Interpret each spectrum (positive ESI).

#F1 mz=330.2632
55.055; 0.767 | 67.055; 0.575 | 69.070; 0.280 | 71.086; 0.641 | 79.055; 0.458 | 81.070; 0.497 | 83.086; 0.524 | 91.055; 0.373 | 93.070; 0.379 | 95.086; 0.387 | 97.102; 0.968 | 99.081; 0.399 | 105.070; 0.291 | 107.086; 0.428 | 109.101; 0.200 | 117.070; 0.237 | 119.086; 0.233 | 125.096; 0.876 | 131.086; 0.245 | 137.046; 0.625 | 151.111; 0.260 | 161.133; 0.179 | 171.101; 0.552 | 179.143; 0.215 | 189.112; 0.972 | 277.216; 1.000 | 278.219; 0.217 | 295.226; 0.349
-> Ion C18H36NO4+, likely [M+NH4]+ of C18H32O4; structure open. Class: Fatty Acyls. (p = 0.95). Retention 2.7 min.
Peak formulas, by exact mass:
- 55.055: C4H7+
- 67.055: C5H7+
- 69.070: C5H9+
- 71.086: C5H11+
- 79.055: C6H7+
- 81.070: C6H9+
- 83.086: C6H11+
- 91.055: C7H7+
- 93.070: C7H9+
- 95.086: C7H11+
- 97.102: C7H13+
- 99.081: C6H11O+
- 105.070: C8H9+
- 107.086: C8H11+
- 109.101: C8H13+
- 117.070: C9H9+
- 119.086: C9H11+
- 125.096: C8H13O+
- 131.086: C10H11+
- 151.111: C10H15O+
- 161.133: C12H17+
- 171.101: C9H15O3+
- 179.143: C12H19O+
- 189.112: C9H17O4+
- 277.216: C18H29O2+ (2 H2O + NH3 lost)
- 295.226: C18H31O3+ (H2O + NH3 lost)

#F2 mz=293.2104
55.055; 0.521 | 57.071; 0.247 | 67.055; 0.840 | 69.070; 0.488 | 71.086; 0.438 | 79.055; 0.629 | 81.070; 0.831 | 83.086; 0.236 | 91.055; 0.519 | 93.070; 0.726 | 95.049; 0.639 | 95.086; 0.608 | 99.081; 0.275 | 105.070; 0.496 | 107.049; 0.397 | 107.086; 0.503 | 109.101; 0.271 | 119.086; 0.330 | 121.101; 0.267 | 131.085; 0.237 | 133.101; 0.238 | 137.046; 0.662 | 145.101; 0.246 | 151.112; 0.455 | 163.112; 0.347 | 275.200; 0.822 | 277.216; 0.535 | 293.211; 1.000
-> The ion is C18H29O3+. Class: Fatty Acyls. (p = 1.00). Retention 2.7 min.
Peak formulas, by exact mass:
- 55.055: C4H7+
- 57.071: C4H9+
- 67.055: C5H7+
- 69.070: C5H9+
- 71.086: C5H11+
- 79.055: C6H7+
- 81.070: C6H9+
- 83.086: C6H11+
- 91.055: C7H7+
- 93.070: C7H9+
- 95.049: C6H7O+
- 95.086: C7H11+
- 99.081: C6H11O+
- 105.070: C8H9+
- 107.049: C7H7O+
- 107.086: C8H11+
- 109.101: C8H13+
- 119.086: C9H11+
- 121.101: C9H13+
- 131.085: C10H11+
- 133.101: C10H13+
- 145.101: C11H13+
- 151.112: C10H15O+
- 163.112: C11H15O+
- 275.200: C18H27O2+ (H2O lost)
- 293.211: precursor

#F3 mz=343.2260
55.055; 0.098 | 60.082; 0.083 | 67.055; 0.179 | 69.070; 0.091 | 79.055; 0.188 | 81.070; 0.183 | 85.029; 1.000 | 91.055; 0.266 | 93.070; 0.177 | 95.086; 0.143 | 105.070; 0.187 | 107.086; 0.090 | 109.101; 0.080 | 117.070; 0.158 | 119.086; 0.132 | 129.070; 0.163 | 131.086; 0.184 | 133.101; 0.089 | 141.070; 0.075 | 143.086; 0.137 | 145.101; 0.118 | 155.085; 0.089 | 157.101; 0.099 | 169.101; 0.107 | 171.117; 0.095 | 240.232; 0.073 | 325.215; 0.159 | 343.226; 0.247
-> The ion is C22H31O3+. (p = 0.99). Retention 2.8 min.
Peak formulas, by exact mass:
- 55.055: C4H7+
- 67.055: C5H7+
- 69.070: C5H9+
- 79.055: C6H7+
- 81.070: C6H9+
- 85.029: C4H5O2+
- 91.055: C7H7+
- 93.070: C7H9+
- 95.086: C7H11+
- 105.070: C8H9+
- 107.086: C8H11+
- 109.101: C8H13+
- 117.070: C9H9+
- 119.086: C9H11+
- 129.070: C10H9+
- 131.086: C10H11+
- 133.101: C10H13+
- 141.070: C11H9+
- 143.086: C11H11+
- 145.101: C11H13+
- 155.085: C12H11+
- 157.101: C12H13+
- 169.101: C13H13+
- 171.117: C13H15+
- 343.226: precursor

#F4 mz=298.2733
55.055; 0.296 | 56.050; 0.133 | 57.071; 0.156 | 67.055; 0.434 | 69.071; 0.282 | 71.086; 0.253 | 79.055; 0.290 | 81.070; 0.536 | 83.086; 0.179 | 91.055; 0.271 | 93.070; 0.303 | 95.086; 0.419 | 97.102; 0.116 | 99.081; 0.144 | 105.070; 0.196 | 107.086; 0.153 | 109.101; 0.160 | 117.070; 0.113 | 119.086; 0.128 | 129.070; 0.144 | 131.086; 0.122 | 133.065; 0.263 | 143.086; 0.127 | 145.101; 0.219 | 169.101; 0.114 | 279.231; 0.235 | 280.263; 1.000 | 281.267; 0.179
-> The ion is C18H36NO2+. (p = 1.00). Retention 2.7 min.
Peak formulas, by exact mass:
- 55.055: C4H7+
- 56.050: C3H6N+
- 57.071: C4H9+
- 67.055: C5H7+
- 69.071: C5H9+
- 71.086: C5H11+
- 79.055: C6H7+
- 81.070: C6H9+
- 83.086: C6H11+
- 91.055: C7H7+
- 93.070: C7H9+
- 95.086: C7H11+
- 97.102: C7H13+
- 99.081: C6H11O+
- 105.070: C8H9+
- 107.086: C8H11+
- 109.101: C8H13+
- 117.070: C9H9+
- 119.086: C9H11+
- 131.086: C10H11+
- 145.101: C11H13+
- 280.263: C18H34NO+ (H2O lost)

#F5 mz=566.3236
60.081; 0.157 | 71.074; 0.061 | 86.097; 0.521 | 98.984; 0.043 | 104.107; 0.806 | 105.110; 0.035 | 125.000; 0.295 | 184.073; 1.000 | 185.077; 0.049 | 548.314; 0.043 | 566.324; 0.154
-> The ion is C28H50NNaO7P+. Class: Glycerophospholipids. (p = 0.98). Retention 2.6 min.
Peak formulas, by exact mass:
- 60.081: C3H10N+
- 86.097: C5H12N+
- 104.107: C5H14NO+
- 548.314: C28H48NNaO6P+ (H2O lost)
- 566.324: precursor

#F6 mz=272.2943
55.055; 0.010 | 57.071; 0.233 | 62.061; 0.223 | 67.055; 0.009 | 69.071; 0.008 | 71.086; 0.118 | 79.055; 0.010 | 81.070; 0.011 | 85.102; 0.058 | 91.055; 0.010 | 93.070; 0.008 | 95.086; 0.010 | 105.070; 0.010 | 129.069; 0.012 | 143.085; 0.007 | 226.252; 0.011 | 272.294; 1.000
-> Ion C17H38NO+, likely [M+H]+ of C17H37NO; structure open. (p = 0.97). Retention 2.8 min.
Peak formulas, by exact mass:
- 55.055: C4H7+
- 57.071: C4H9+
- 62.061: C2H8NO+
- 71.086: C5H11+
- 81.070: C6H9+
- 85.102: C6H13+
- 95.086: C7H11+
- 272.294: precursor
Ranked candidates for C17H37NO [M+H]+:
- CCCCCCCCCCCCCC(C)NCCO (in silico) 0.12
- 2-pentadecoxyethanamine, CCCCCCCCCCCCCCCOCCN 0.10
- something else 0.78

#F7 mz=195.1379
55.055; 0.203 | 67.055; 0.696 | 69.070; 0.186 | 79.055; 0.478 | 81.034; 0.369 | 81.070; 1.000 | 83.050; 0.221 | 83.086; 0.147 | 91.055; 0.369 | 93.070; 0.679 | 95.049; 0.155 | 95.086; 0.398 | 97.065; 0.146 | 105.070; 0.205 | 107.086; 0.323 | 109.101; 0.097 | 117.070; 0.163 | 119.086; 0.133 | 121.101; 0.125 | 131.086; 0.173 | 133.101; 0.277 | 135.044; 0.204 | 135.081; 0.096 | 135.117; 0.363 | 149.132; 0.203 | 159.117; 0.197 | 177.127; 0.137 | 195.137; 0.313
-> The ion is C12H19O2+. (p = 1.00). Retention 2.7 min.
Peak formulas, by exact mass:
- 55.055: C4H7+
- 67.055: C5H7+
- 69.070: C5H9+
- 79.055: C6H7+
- 81.034: C5H5O+
- 81.070: C6H9+
- 83.050: C5H7O+
- 83.086: C6H11+
- 91.055: C7H7+
- 93.070: C7H9+
- 95.049: C6H7O+
- 95.086: C7H11+
- 97.065: C6H9O+ (C6H10O lost)
- 105.070: C8H9+ (C4H10O2 lost)
- 107.086: C8H11+ (C4H8O2 lost)
- 109.101: C8H13+ (C4H6O2 lost)
- 117.070: C9H9+ (C3H10O2 lost)
- 119.086: C9H11+ (C3H8O2 lost)
- 121.101: C9H13+ (C3H6O2 lost)
- 131.086: C10H11+ (C2H8O2 lost)
- 133.101: C10H13+ (C2H6O2 lost)
- 135.081: C9H11O+ (C3H8O lost)
- 135.117: C10H15+ (C2H4O2 lost)
- 149.132: C11H17+ (CH2O2 lost)
- 159.117: C12H15+ (2 H2O lost)
- 177.127: C12H17O+ (H2O lost)
- 195.137: precursor

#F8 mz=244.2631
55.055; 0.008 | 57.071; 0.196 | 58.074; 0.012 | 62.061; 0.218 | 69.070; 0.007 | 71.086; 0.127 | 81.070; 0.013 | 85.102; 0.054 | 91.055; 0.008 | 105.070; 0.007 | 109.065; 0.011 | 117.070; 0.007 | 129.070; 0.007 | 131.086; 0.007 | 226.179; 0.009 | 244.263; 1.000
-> Ion C15H34NO+, likely [M+H]+ of C15H33NO; structure open. (p = 0.97). Retention 2.7 min.
Peak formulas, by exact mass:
- 57.071: C4H9+
- 62.061: C2H8NO+
- 71.086: C5H11+
- 81.070: C6H9+
- 85.102: C6H13+
- 244.263: precursor
Ranked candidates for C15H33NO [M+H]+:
- 2-(tridecan-2-ylamino)ethanol, CCCCCCCCCCCC(C)NCCO 0.15
- something else 0.85

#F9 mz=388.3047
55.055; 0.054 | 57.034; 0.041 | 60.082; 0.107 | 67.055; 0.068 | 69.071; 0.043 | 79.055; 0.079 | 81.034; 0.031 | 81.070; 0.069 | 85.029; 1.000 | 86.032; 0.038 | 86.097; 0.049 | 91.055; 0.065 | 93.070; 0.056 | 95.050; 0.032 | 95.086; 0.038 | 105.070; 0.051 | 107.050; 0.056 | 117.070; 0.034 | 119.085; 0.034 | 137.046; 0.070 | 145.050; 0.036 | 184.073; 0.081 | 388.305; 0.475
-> Fragments are those of a acylcarnitine. Mass fits CAR 14:0;O, C21H41NO5, as [M+H]+. Only the carbons, unsaturation and extra oxygens of the chain are known. Retention 2.7 min.
Peak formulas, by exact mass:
- 55.055: C4H7+
- 57.034: C3H5O+
- 60.082: C3H10N+
- 67.055: C5H7+
- 69.071: C5H9+
- 79.055: C6H7+
- 81.070: C6H9+
- 85.029: C4H5O2+
- 86.097: C5H12N+
- 91.055: C7H7+
- 93.070: C7H9+
- 105.070: C8H9+
- 107.050: C7H7O+
- 388.305: precursor

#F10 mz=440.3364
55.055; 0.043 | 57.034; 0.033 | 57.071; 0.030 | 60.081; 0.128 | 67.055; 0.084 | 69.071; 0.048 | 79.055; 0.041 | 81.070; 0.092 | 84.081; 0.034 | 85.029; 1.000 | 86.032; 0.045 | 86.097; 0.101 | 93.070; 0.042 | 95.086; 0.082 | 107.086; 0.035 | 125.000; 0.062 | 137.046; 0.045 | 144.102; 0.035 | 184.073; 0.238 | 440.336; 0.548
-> Level 3: CAR 18:2;O | C25H45NO5 | [M+H]+. Retention 2.8 min.
Peak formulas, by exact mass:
- 55.055: C4H7+
- 60.081: C3H10N+
- 67.055: C5H7+
- 69.071: C5H9+
- 79.055: C6H7+
- 81.070: C6H9+
- 85.029: C4H5O2+
- 86.097: C5H12N+
- 93.070: C7H9+
- 95.086: C7H11+
- 440.336: precursor

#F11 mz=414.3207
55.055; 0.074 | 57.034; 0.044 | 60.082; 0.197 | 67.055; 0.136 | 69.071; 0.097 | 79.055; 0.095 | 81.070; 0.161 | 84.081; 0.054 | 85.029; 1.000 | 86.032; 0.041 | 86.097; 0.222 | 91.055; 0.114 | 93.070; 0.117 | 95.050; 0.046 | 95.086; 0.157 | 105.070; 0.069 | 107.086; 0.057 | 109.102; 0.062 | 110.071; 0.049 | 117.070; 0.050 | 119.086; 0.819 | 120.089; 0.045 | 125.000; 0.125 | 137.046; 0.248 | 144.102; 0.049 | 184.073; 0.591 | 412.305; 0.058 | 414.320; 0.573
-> Fragments are those of a acylcarnitine. Mass fits CAR 16:1;O, C23H43NO5, as [M+H]+. Retention 2.7 min.
Peak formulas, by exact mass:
- 55.055: C4H7+
- 57.034: C3H5O+
- 60.082: C3H10N+
- 67.055: C5H7+
- 69.071: C5H9+
- 79.055: C6H7+
- 81.070: C6H9+
- 84.081: C5H10N+
- 85.029: C4H5O2+
- 86.097: C5H12N+
- 91.055: C7H7+
- 93.070: C7H9+
- 95.050: C6H7O+
- 95.086: C7H11+
- 105.070: C8H9+
- 107.086: C8H11+
- 109.102: C8H13+
- 117.070: C9H9+
- 119.086: C9H11+
- 137.046: C4H9O5+
- 144.102: C7H14NO2+
- 414.320: precursor

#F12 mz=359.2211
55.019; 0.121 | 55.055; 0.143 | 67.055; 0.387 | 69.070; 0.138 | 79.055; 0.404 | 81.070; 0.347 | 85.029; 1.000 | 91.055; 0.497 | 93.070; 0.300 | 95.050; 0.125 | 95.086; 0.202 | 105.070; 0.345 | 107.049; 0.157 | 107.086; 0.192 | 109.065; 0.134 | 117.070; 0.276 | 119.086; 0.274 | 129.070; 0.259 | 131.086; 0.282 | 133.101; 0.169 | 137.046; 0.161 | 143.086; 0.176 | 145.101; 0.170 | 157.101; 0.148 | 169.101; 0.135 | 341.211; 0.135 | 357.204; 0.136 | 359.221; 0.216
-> The ion is C22H31O4+. (p = 1.00). Retention 2.6 min.
Peak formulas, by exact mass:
- 55.019: C3H3O+
- 55.055: C4H7+
- 67.055: C5H7+
- 69.070: C5H9+
- 79.055: C6H7+
- 81.070: C6H9+
- 85.029: C4H5O2+
- 91.055: C7H7+
- 93.070: C7H9+
- 95.050: C6H7O+
- 95.086: C7H11+
- 105.070: C8H9+
- 107.049: C7H7O+
- 107.086: C8H11+
- 109.065: C7H9O+
- 117.070: C9H9+
- 119.086: C9H11+
- 129.070: C10H9+
- 131.086: C10H11+
- 133.101: C10H13+
- 143.086: C11H11+
- 145.101: C11H13+
- 157.101: C12H13+
- 169.101: C13H13+
- 341.211: C22H29O3+ (H2O lost)
- 359.221: precursor

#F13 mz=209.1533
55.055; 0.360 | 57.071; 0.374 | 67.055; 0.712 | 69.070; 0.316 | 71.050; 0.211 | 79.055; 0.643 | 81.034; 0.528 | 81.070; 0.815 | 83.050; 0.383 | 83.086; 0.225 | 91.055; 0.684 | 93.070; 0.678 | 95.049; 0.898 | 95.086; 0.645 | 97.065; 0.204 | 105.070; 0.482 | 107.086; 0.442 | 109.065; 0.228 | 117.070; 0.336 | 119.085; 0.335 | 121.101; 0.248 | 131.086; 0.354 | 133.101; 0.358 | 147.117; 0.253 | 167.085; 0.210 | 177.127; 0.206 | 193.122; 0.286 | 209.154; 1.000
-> The ion is C13H21O2+. (p = 1.00). Retention 2.7 min.
Peak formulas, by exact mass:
- 55.055: C4H7+
- 57.071: C4H9+
- 67.055: C5H7+
- 69.070: C5H9+
- 71.050: C4H7O+
- 79.055: C6H7+
- 81.034: C5H5O+
- 81.070: C6H9+
- 83.050: C5H7O+
- 83.086: C6H11+
- 91.055: C7H7+
- 93.070: C7H9+
- 95.049: C6H7O+
- 95.086: C7H11+
- 97.065: C6H9O+
- 105.070: C8H9+
- 107.086: C8H11+
- 109.065: C7H9O+
- 119.085: C9H11+ (C4H10O2 lost)
- 121.101: C9H13+ (C4H8O2 lost)
- 131.086: C10H11+ (C3H10O2 lost)
- 133.101: C10H13+ (C3H8O2 lost)
- 147.117: C11H15+ (C2H6O2 lost)
- 177.127: C12H17O+ (CH4O lost)
- 193.122: C12H17O2+ (CH4 lost)
- 209.154: precursor

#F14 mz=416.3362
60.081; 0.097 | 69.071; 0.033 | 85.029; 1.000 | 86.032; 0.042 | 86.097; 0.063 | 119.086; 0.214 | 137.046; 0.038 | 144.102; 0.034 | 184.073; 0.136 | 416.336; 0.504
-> [M+H]+ of CAR 16:0;O, C23H45NO5 (rule-based lipid annotation). Retention 2.8 min.
Peak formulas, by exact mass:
- 60.081: C3H10N+
- 85.029: C4H5O2+
- 86.097: C5H12N+
- 119.086: C9H11+
- 416.336: precursor

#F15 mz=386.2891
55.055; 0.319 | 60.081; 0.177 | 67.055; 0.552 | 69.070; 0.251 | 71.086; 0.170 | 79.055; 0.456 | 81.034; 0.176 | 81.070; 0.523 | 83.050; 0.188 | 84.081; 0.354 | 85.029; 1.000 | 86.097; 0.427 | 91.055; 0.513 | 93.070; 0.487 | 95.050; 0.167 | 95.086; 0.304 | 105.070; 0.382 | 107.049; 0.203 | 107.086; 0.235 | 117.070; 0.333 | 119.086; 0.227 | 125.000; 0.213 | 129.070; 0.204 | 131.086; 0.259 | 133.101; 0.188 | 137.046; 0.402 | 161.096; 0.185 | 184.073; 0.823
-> Lipid: CAR 14:1;O (C21H39NO5, [M+H]+). The places of the oxygens and of any double bond are not determined. Retention 2.7 min.
Peak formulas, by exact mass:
- 55.055: C4H7+
- 60.081: C3H10N+
- 67.055: C5H7+
- 69.070: C5H9+
- 71.086: C5H11+
- 79.055: C6H7+
- 81.034: C5H5O+
- 81.070: C6H9+
- 83.050: C5H7O+
- 84.081: C5H10N+
- 85.029: C4H5O2+
- 86.097: C5H12N+
- 91.055: C7H7+
- 93.070: C7H9+
- 95.050: C6H7O+
- 95.086: C7H11+
- 105.070: C8H9+
- 107.049: C7H7O+
- 107.086: C8H11+
- 117.070: C9H9+
- 119.086: C9H11+
- 129.070: C10H9+
- 131.086: C10H11+
- 133.101: C10H13+
- 137.046: C4H9O5+
- 161.096: C11H13O+

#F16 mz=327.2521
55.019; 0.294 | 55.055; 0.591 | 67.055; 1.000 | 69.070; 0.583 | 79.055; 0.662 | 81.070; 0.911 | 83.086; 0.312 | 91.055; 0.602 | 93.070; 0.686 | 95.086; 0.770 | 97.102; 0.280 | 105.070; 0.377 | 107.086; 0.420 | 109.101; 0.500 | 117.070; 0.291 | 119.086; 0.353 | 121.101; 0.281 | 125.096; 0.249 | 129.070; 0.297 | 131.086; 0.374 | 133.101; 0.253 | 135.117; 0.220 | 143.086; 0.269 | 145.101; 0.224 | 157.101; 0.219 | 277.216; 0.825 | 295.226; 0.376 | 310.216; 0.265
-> Ion C19H35O4+, likely [M+H]+ of C19H34O4; structure open. Class: Fatty Acyls. (p = 0.80). Retention 2.7 min.
Peak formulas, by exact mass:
- 55.019: C3H3O+
- 55.055: C4H7+
- 67.055: C5H7+
- 69.070: C5H9+
- 79.055: C6H7+
- 81.070: C6H9+
- 83.086: C6H11+
- 91.055: C7H7+
- 93.070: C7H9+
- 95.086: C7H11+
- 97.102: C7H13+
- 105.070: C8H9+
- 107.086: C8H11+
- 109.101: C8H13+
- 117.070: C9H9+
- 119.086: C9H11+
- 121.101: C9H13+
- 125.096: C8H13O+
- 129.070: C10H9+
- 131.086: C10H11+
- 133.101: C10H13+
- 135.117: C10H15+
- 143.086: C11H11+
- 145.101: C11H13+
- 157.101: C12H13+
- 277.216: C18H29O2+ (CH6O2 lost)

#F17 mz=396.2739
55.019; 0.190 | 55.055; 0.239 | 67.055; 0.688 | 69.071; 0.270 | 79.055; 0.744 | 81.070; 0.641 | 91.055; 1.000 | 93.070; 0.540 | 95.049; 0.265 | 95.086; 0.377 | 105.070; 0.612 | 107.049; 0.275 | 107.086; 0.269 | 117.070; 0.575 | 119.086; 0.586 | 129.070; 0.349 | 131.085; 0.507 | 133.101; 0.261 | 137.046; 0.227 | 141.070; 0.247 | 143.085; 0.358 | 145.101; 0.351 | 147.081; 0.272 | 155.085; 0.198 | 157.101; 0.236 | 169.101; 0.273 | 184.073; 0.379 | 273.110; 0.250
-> Formula only (level 4): ion C22H38NO5+; adduct uncertain. Retention 2.6 min.
Peak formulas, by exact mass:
- 55.019: C3H3O+
- 55.055: C4H7+
- 67.055: C5H7+
- 69.071: C5H9+
- 79.055: C6H7+
- 81.070: C6H9+
- 91.055: C7H7+
- 93.070: C7H9+
- 95.049: C6H7O+
- 95.086: C7H11+
- 105.070: C8H9+
- 107.049: C7H7O+
- 107.086: C8H11+
- 117.070: C9H9+
- 119.086: C9H11+
- 129.070: C10H9+
- 131.085: C10H11+
- 133.101: C10H13+
- 137.046: C4H9O5+
- 141.070: C11H9+
- 143.085: C11H11+
- 145.101: C11H13+
- 147.081: C10H11O+
- 155.085: C12H11+
- 157.101: C12H13+
- 169.101: C13H13+

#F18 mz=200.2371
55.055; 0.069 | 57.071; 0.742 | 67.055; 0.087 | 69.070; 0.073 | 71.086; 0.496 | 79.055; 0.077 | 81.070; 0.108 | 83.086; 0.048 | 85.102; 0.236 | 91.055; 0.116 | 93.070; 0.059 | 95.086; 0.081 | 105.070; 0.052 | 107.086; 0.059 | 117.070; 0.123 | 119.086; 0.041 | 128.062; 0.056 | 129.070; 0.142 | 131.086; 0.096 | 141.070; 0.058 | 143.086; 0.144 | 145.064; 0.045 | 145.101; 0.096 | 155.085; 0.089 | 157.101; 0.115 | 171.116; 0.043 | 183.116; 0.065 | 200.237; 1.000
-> The ion is C13H30N+. (p = 0.99). Retention 2.7 min.
Peak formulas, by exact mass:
- 55.055: C4H7+
- 57.071: C4H9+
- 69.070: C5H9+
- 71.086: C5H11+
- 83.086: C6H11+
- 85.102: C6H13+
- 200.237: precursor

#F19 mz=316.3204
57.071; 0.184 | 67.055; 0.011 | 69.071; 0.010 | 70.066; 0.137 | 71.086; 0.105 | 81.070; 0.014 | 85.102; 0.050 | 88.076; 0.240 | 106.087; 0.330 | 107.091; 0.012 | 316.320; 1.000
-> The ion is C19H42NO2+. (p = 1.00). Retention 2.7 min.
Peak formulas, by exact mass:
- 57.071: C4H9+
- 71.086: C5H11+
- 81.070: C6H9+
- 85.102: C6H13+
- 316.320: precursor

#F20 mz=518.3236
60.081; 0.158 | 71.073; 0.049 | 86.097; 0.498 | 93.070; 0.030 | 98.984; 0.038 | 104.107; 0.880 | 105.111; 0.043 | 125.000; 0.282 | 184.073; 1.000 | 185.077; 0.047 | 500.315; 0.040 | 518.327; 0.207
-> lysophosphatidylcholine; LPC 18:3; C26H48NO7P; [M+H]+. Retention 2.6 min.
Peak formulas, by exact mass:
- 60.081: C3H10N+
- 86.097: C5H12N+
- 104.107: C5H14NO+
- 125.000: C2H6O4P+
- 500.315: C26H47NO6P+ (H2O lost)
- 518.327: precursor

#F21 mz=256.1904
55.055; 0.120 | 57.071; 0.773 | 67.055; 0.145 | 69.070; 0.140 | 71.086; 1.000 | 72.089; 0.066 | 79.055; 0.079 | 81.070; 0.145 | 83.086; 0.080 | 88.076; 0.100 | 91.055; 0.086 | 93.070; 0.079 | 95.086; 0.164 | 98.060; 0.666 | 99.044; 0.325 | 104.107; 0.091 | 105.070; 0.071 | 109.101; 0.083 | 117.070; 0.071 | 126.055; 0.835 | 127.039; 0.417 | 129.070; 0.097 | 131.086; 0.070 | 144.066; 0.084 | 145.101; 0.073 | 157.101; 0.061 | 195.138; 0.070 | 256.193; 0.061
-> The ion is C14H26NO3+. (p = 1.00). Retention 2.7 min.
Peak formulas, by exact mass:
- 55.055: C4H7+
- 57.071: C4H9+
- 67.055: C5H7+
- 69.070: C5H9+
- 71.086: C5H11+
- 79.055: C6H7+
- 81.070: C6H9+
- 83.086: C6H11+
- 88.076: C4H10NO+
- 91.055: C7H7+
- 93.070: C7H9+
- 95.086: C7H11+
- 98.060: C5H8NO+
- 99.044: C5H7O2+
- 104.107: C5H14NO+
- 105.070: C8H9+
- 109.101: C8H13+
- 117.070: C9H9+
- 126.055: C6H8NO2+
- 127.039: C6H7O3+
- 129.070: C10H9+
- 131.086: C10H11+
- 144.066: C6H10NO3+
- 145.101: C11H13+
- 157.101: C12H13+ (C2H13NO3 lost)
- 195.138: C12H19O2+ (C2H7NO lost)
- 256.193: precursor

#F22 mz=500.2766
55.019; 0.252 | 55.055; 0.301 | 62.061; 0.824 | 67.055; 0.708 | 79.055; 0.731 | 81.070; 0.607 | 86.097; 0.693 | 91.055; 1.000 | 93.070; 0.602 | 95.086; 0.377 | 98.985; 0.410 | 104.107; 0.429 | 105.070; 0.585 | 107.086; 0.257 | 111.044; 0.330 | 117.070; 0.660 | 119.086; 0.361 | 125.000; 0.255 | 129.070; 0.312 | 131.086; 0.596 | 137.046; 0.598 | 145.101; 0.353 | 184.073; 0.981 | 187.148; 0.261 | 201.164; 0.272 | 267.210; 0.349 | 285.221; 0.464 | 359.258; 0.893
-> The ion is C25H43NO7P+. Class: Glycerophospholipids. (p = 0.91). Retention 2.6 min.
Peak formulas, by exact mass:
- 55.019: C3H3O+
- 55.055: C4H7+
- 62.061: C2H8NO+
- 67.055: C5H7+
- 79.055: C6H7+
- 81.070: C6H9+
- 86.097: C5H12N+
- 91.055: C7H7+
- 93.070: C7H9+
- 95.086: C7H11+
- 98.985: H4O4P+
- 104.107: C5H14NO+
- 105.070: C8H9+
- 107.086: C8H11+
- 111.044: C6H7O2+
- 117.070: C9H9+
- 119.086: C9H11+
- 125.000: C2H6O4P+
- 129.070: C10H9+
- 131.086: C10H11+
- 145.101: C11H13+
- 187.148: C14H19+
- 201.164: C15H21+
- 285.221: C20H29O+
- 359.258: C23H35O3+

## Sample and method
Source: Mus musculus
Instrument: Q Exactive
Sample: method: C8 column, positive mode, Q Exactive; extract: dichloromethane-methanol (3:1); material: heart slices
Data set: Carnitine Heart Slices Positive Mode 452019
